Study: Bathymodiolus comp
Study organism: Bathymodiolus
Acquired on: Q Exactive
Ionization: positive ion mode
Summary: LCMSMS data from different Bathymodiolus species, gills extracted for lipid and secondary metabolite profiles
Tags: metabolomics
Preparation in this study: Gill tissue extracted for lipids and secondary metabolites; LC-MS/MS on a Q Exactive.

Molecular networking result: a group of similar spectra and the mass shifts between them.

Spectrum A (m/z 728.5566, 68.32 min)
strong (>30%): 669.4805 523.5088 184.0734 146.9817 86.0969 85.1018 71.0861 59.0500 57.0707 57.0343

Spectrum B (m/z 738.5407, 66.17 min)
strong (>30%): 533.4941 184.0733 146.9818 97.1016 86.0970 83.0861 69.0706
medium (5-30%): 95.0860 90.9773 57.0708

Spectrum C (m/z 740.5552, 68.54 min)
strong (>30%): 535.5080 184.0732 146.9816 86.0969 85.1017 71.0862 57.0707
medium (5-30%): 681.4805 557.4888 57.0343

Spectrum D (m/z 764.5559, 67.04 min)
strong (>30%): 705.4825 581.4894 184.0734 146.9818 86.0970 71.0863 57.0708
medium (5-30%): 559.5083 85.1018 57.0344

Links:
D vs C: delta m/z 24.0007, +C2
C vs A: delta m/z 11.9986, +C
C vs B: delta m/z 2.0145, +H2

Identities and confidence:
D: [M+Na]+ of PC O-34:3, C42H80NO7P.
C: Composition C40H80NNaO7P+; not identified further. Class: Glycerophospholipids.
A: Composition C39H80NNaO7P+; not identified further. Class: Glycerophospholipids.
B: Likely formula C40H78NO7P ([M+Na]+, ion C40H78NNaO7P+). Class: Glycerophospholipids.
